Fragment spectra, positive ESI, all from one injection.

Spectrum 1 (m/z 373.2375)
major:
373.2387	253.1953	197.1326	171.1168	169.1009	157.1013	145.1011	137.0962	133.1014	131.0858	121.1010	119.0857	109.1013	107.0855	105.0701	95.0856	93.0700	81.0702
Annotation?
Ion C23H33O4+, likely [M+H]+ of C23H32O4; structure open. (p = 0.83). Elutes at 10.1 min.
Possible structures for C23H32O4 [M+H]+ (probability): CC(=O)OC1CC2(C)C(C(C)=O)CCC2C2CC=C3CC(=O)CCC3(C)C12: 20%; C=C1C2CC=C3C4(C)CCCC(C)(C(=O)OC)C4CCC3(C2)C1OC(C)=O: 16%; Prorenoate, CC12CCC(=O)C=C1C1CC1C1C2CCC2(C)C1CCC2(O)CCC(=O)O: 12%; COC(=O)C1(C)CCCC2(C)c3ccc(C(C)COC(C)=O)cc3CCC12: 4%; other: 48%
Peak formulas, by exact mass: 81.0702: C6H9+; 93.0700: C7H9+; 95.0856: C7H11+; 105.0701: C8H9+; 107.0855: C8H11+; 109.1013: C8H13+; 119.0857: C9H11+; 121.1010: C9H13+; 131.0858: C10H11+; 133.1014: C10H13+; 137.0962: C9H13O+; 145.1011: C11H13+; 157.1013: C12H13+; 169.1009: C13H13+; 171.1168: C13H15+; 197.1326: C15H17+; 253.1953: C19H25+; 373.2387: C23H33O4+ precursor

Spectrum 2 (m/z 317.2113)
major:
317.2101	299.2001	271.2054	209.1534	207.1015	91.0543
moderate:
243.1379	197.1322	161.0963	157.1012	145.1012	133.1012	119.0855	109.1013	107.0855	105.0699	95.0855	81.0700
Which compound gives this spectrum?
Composition C20H29O3+; not identified further. (p = 1.00). Elutes at 10.1 min.
Peak formulas, by exact mass: 81.0700: C6H9+; 91.0543: C7H7+; 95.0855: C7H11+; 105.0699: C8H9+; 107.0855: C8H11+; 109.1013: C8H13+; 119.0855: C9H11+; 133.1012: C10H13+; 145.1012: C11H13+; 157.1012: C12H13+; 161.0963: C11H13O+; 197.1322: C15H17+; 207.1015: C12H15O3+; 209.1534: C13H21O2+; 243.1379: C16H19O2+ loss of C4H10O; 271.2054: C19H27O+ loss of CH2O2; 299.2001: C20H27O2+ loss of H2O; 317.2101: C20H29O3+ precursor

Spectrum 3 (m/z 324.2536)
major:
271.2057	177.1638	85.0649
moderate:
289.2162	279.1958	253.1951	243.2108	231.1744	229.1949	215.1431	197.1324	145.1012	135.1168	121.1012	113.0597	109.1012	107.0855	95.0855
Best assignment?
Tentative composition C19H34NO3+. This ion alone may not settle the call. (p = 0.63). Elutes at 10.2 min.
Peak formulas, by exact mass: 85.0649: C5H9O+; 95.0855: C7H11+; 107.0855: C8H11+; 109.1012: C8H13+; 113.0597: C6H9O2+; 121.1012: C9H13+; 135.1168: C10H15+; 145.1012: C11H13+; 177.1638: C13H21+; 229.1949: C17H25+ loss of C2H9NO3; 231.1744: C16H23O+ loss of C3H11NO2; 243.2108: C18H27+ loss of CH7NO3; 253.1951: C19H25+ loss of H9NO3; 271.2057: C19H27O+ loss of 2 H2O + NH3; 279.1958: C17H27O3+ loss of C2H7N; 289.2162: C19H29O2+ loss of H2O + NH3

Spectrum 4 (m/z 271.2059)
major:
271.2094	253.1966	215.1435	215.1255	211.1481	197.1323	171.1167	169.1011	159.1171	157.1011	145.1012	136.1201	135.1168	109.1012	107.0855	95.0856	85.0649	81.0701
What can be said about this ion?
Composition C19H27O+; not identified further. Likely class: Steroids and steroid derivatives. (p = 1.00) Possibly an in-source product of scan 2. Elutes at 10.2 min.
Peak formulas, by exact mass: 81.0701: C6H9+; 85.0649: C5H9O+; 95.0856: C7H11+; 107.0855: C8H11+; 109.1012: C8H13+; 135.1168: C10H15+; 145.1012: C11H13+; 157.1011: C12H13+; 159.1171: C12H15+; 169.1011: C13H13+; 171.1167: C13H15+; 197.1323: C15H17+ loss of C4H10O; 211.1481: C16H19+ loss of C3H8O; 215.1435: C15H19O+ loss of C4H8

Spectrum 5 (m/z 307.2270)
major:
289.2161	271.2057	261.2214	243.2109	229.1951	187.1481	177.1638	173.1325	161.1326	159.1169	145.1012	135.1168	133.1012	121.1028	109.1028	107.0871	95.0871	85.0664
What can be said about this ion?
Composition C19H31O3+; not identified further. (p = 1.00). Elutes at 10.2 min.
Peak formulas, by exact mass: 133.1012: C10H13+; 135.1168: C10H15+; 145.1012: C11H13+; 159.1169: C12H15+; 161.1326: C12H17+; 173.1325: C13H17+; 177.1638: C13H21+; 187.1481: C14H19+; 229.1951: C17H25+ loss of C2H6O3; 243.2109: C18H27+ loss of CH2O2 + H2O; 261.2214: C18H29O+ loss of CH2O2; 271.2057: C19H27O+ loss of 2 H2O; 289.2161: C19H29O2+ loss of H2O

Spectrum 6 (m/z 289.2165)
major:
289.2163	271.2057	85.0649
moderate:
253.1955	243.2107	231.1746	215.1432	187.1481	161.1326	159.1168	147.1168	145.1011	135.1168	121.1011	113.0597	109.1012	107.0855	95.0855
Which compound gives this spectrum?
Composition C19H29O2+; not identified further. (p = 1.00). Elutes at 10.2 min.
Peak formulas, by exact mass: 85.0649: C5H9O+; 95.0855: C7H11+; 107.0855: C8H11+; 109.1012: C8H13+; 113.0597: C6H9O2+; 121.1011: C9H13+; 135.1168: C10H15+; 145.1011: C11H13+; 147.1168: C11H15+; 159.1168: C12H15+; 161.1326: C12H17+; 187.1481: C14H19+; 215.1432: C15H19O+ loss of C4H10O; 231.1746: C16H23O+ loss of C3H6O; 243.2107: C18H27+ loss of CH2O2; 253.1955: C19H25+ loss of 2 H2O; 271.2057: C19H27O+ loss of H2O; 289.2163: C19H29O2+ precursor

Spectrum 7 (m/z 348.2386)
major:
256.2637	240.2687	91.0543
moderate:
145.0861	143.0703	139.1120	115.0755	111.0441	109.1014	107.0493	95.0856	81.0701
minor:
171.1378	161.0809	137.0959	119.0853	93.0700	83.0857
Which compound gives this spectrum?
Tentative composition C17H34NO6+. (p = 0.84). Elutes at 10.2 min.
Peak formulas, by exact mass: 81.0701: C6H9+; 83.0857: C6H11+; 91.0543: C7H7+; 93.0700: C7H9+; 95.0856: C7H11+; 107.0493: C7H7O+; 109.1014: C8H13+; 111.0441: C6H7O2+; 115.0755: C6H11O2+; 119.0853: C9H11+; 139.1120: C9H15O+; 143.0703: C7H11O3+; 145.0861: C7H13O3+; 171.1378: C10H19O2+

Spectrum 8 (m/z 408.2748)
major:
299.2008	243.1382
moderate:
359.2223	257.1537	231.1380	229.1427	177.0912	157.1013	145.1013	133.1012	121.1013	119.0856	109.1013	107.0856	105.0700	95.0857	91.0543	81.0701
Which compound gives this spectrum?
Ion C23H38NO5+, likely [M+NH4]+ of C23H34O5; structure open. (p = 1.00). Elutes at 10.2 min.
Peak formulas, by exact mass: 81.0701: C6H9+; 91.0543: C7H7+; 95.0857: C7H11+; 105.0700: C8H9+; 107.0856: C8H11+; 109.1013: C8H13+; 119.0856: C9H11+; 121.1013: C9H13+; 133.1012: C10H13+; 145.1013: C11H13+; 157.1013: C12H13+; 177.0912: C11H13O2+; 229.1427: C12H21O4+; 231.1380: C15H19O2+; 299.2008: C20H27O2+; 359.2223: C22H31O4+ loss of CH7NO

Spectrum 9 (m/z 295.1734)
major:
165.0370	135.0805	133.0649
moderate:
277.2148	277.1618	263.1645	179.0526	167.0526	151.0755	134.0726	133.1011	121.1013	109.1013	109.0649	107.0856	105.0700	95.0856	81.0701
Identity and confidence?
Composition C17H27O2S+; not identified further. (p = 0.91). Elutes at 10.3 min.
Peak formulas, by exact mass: 81.0701: C6H9+; 95.0856: C7H11+; 105.0700: C8H9+; 107.0856: C8H11+; 109.0649: C7H9O+; 109.1013: C8H13+; 121.1013: C9H13+; 133.0649: C9H9O+; 133.1011: C10H13+; 134.0726: C9H10O+•; 135.0805: C9H11O+; 151.0755: C9H11O2+; 165.0370: C9H9OS+; 167.0526: C9H11OS+; 179.0526: C10H11OS+; 277.1618: C17H25OS+ loss of H2O

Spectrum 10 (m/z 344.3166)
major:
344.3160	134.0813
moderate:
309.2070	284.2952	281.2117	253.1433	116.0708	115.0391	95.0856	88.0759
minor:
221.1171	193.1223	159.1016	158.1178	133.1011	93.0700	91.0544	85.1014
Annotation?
Ion C20H42NO3+, likely [M+H]+ of C20H41NO3; structure open. (p = 0.78). Elutes at 10.3 min.
Peak formulas, by exact mass: 85.1014: C6H13+; 88.0759: C4H10NO+; 91.0544: C7H7+; 93.0700: C7H9+; 95.0856: C7H11+; 115.0391: C5H7O3+; 116.0708: C5H10NO2+; 133.1011: C10H13+; 134.0813: C5H12NO3+; 158.1178: C8H16NO2+; 159.1016: C8H15O3+; 284.2952: C18H38NO+ loss of C2H4O2; 344.3160: C20H42NO3+ precursor

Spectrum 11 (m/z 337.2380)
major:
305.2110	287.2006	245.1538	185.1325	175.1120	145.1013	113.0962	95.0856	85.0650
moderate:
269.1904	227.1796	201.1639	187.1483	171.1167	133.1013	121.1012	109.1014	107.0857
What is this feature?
Composition C20H33O4+; not identified further. (p = 1.00). Elutes at 10.3 min.
Peak formulas, by exact mass: 85.0650: C5H9O+; 95.0856: C7H11+; 107.0857: C8H11+; 109.1014: C8H13+; 113.0962: C7H13O+; 121.1012: C9H13+; 133.1013: C10H13+; 145.1013: C11H13+; 171.1167: C13H15+; 175.1120: C12H15O+; 185.1325: C14H17+; 187.1483: C14H19+; 201.1639: C15H21+; 227.1796: C17H23+; 269.1904: C19H25O+ loss of CH8O3; 287.2006: C19H27O2+ loss of CH6O2; 305.2110: C19H29O3+ loss of CH4O

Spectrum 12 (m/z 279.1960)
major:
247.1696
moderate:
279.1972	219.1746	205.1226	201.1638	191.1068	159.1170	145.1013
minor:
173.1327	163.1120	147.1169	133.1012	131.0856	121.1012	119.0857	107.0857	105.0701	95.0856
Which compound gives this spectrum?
Composition C17H27O3+; not identified further. (p = 1.00). Elutes at 10.4 min.
Peak formulas, by exact mass: 145.1013: C11H13+; 159.1170: C12H15+; 191.1068: C12H15O2+ loss of C5H12O; 201.1638: C15H21+ loss of C2H6O3; 205.1226: C13H17O2+ loss of C4H10O; 219.1746: C15H23O+ loss of C2H4O2; 247.1696: C16H23O2+ loss of CH4O; 279.1972: C17H27O3+ precursor

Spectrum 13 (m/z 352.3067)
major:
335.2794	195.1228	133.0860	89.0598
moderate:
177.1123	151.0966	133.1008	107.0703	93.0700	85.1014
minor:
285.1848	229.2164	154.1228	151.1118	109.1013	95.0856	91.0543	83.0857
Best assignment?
Ion C18H42NO5+, likely [M+NH4]+ of C18H38O5; structure open. Likely class: Organooxygen compounds. (p = 0.97). Elutes at 10.4 min.
Possible structures for C18H38O5 [M+NH4]+ (probability): 2-[2-[2-(2-decoxyethoxy)ethoxy]ethoxy]ethanol, CCCCCCCCCCOCCOCCOCCOCCO: 37%; 2-[2-[2-[2-(8-methylnonoxy)ethoxy]ethoxy]ethoxy]ethanol, CC(C)CCCCCCCOCCOCCOCCOCCO: 5%; other: 58%
Peak formulas, by exact mass: 85.1014: C6H13+; 93.0700: C7H9+; 107.0703: C4H11O3+; 133.1008: C10H13+; 151.0966: C6H15O4+; 151.1118: C10H15O+; 154.1228: C9H16NO+; 195.1228: C8H19O5+; 335.2794: C18H39O5+ loss of NH3

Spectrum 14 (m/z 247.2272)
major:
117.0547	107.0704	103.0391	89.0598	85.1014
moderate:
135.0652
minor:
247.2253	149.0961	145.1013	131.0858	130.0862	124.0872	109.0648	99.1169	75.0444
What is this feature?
Ion C14H31O3+, likely [M+H]+ of C14H30O3; structure open. (p = 0.98). Elutes at 10.4 min.
Possible structures for C14H30O3 [M+H]+ (probability): 2-(2-decoxyethoxy)ethanol, CCCCCCCCCCOCCOCCO: 38%; other: 62%
Peak formulas, by exact mass: 85.1014: C6H13+; 107.0704: C4H11O3+; 247.2253: C14H31O3+ precursor

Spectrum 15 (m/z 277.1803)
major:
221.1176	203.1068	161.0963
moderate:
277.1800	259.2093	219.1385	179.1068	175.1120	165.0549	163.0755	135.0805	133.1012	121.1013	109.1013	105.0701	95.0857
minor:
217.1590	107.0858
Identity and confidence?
Composition C17H25O3+; not identified further. (p = 1.00). Elutes at 10.4 min.
Peak formulas, by exact mass: 95.0857: C7H11+; 105.0701: C8H9+; 107.0858: C8H11+; 109.1013: C8H13+; 121.1013: C9H13+; 133.1012: C10H13+; 135.0805: C9H11O+; 161.0963: C11H13O+; 163.0755: C10H11O2+; 165.0549: C9H9O3+; 175.1120: C12H15O+; 179.1068: C11H15O2+ loss of C6H10O; 203.1068: C13H15O2+ loss of C4H10O; 217.1590: C15H21O+ loss of C2H4O2; 219.1385: C14H19O2+ loss of C3H6O; 221.1176: C13H17O3+ loss of C4H8; 277.1800: C17H25O3+ precursor

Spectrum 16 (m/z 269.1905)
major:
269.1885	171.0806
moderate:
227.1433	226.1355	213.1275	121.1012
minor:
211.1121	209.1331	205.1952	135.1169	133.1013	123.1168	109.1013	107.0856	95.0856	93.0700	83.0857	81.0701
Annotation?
Composition C19H25O+; not identified further. (p = 0.99) May be an in-source fragment of scan 11. Elutes at 10.4 min.
Peak formulas, by exact mass: 81.0701: C6H9+; 83.0857: C6H11+; 93.0700: C7H9+; 95.0856: C7H11+; 107.0856: C8H11+; 109.1013: C8H13+; 121.1012: C9H13+; 123.1168: C9H15+; 133.1013: C10H13+; 135.1169: C10H15+; 171.0806: C12H11O+ loss of C7H14; 209.1331: C16H17+ loss of C3H8O; 211.1121: C15H15O+ loss of C4H10; 213.1275: C15H17O+ loss of C4H8; 226.1355: C16H18O+•; 227.1433: C16H19O+ loss of C3H6; 269.1885: C19H25O+ precursor

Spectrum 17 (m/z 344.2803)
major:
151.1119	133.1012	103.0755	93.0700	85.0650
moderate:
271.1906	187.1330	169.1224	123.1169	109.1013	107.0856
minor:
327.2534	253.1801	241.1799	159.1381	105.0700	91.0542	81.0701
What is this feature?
Composition C19H38NO4+; not identified further. (p = 0.97). Elutes at 10.5 min.
Peak formulas, by exact mass: 81.0701: C6H9+; 85.0650: C5H9O+; 93.0700: C7H9+; 103.0755: C5H11O2+; 105.0700: C8H9+; 107.0856: C8H11+; 109.1013: C8H13+; 123.1169: C9H15+; 133.1012: C10H13+; 151.1119: C10H15O+; 169.1224: C10H17O2+; 187.1330: C10H19O3+; 271.1906: C15H27O4+ loss of C4H11N

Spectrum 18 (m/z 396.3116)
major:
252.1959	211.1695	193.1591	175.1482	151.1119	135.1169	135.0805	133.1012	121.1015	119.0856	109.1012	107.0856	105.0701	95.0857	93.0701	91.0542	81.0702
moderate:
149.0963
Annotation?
Composition C23H42NO4+; not identified further. (p = 1.00). Elutes at 10.5 min.
Peak formulas, by exact mass: 81.0702: C6H9+; 91.0542: C7H7+; 93.0701: C7H9+; 95.0857: C7H11+; 105.0701: C8H9+; 107.0856: C8H11+; 109.1012: C8H13+; 119.0856: C9H11+; 121.1015: C9H13+; 133.1012: C10H13+; 135.0805: C9H11O+; 135.1169: C10H15+; 149.0963: C10H13O+; 151.1119: C10H15O+; 175.1482: C13H19+; 193.1591: C13H21O+; 211.1695: C13H23O2+; 252.1959: C15H26NO2+

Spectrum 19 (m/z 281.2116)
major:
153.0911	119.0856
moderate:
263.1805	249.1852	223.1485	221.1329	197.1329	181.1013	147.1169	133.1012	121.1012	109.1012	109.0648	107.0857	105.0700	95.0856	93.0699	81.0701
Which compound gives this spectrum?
Composition C17H29O3+; not identified further. (p = 0.99). Elutes at 10.5 min.
Peak formulas, by exact mass: 81.0701: C6H9+; 93.0699: C7H9+; 95.0856: C7H11+; 105.0700: C8H9+; 107.0857: C8H11+; 109.0648: C7H9O+; 109.1012: C8H13+; 119.0856: C9H11+; 121.1012: C9H13+; 133.1012: C10H13+; 147.1169: C11H15+; 153.0911: C9H13O2+; 197.1329: C15H17+ loss of C2H12O3; 249.1852: C16H25O2+ loss of CH4O

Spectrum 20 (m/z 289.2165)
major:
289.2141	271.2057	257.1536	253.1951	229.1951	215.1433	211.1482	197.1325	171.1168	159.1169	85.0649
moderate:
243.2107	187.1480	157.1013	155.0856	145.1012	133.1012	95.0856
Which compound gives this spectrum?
[M+H]+ of C19H28O2. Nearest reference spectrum Dehydroepiandrosterone, CC12CCC3C(CC=C4CC(O)CCC43C)C1CCC2=O; the fit is partial, so an isomer is as likely. Ambiguous: androstanedione (CC12CCC3C(CCC4CC(=O)CCC43C)C1CCC2=O) fits too. Elutes at 10.5 min.
Peak formulas, by exact mass: 95.0856: C7H11+; 133.1012: C10H13+; 145.1012: C11H13+; 155.0856: C12H11+; 157.1013: C12H13+; 159.1169: C12H15+; 171.1168: C13H15+; 187.1480: C14H19+; 211.1482: C16H19+ loss of C3H10O2; 215.1433: C15H19O+ loss of C4H10O; 253.1951: C19H25+ loss of 2 H2O; 271.2057: C19H27O+ loss of H2O; 289.2141: C19H29O2+ precursor

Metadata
Source given for the study: environmental samples
Mass spectrometer: Q Exactive
Preparation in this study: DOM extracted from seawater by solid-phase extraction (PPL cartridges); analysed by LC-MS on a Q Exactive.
Method: Q Exactive LC-MS
Extract: solid-phase extraction (PPL)
Material: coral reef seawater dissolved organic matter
Setting: coral reef
Dataset: DOM - Curacao Coral Reef
Accession: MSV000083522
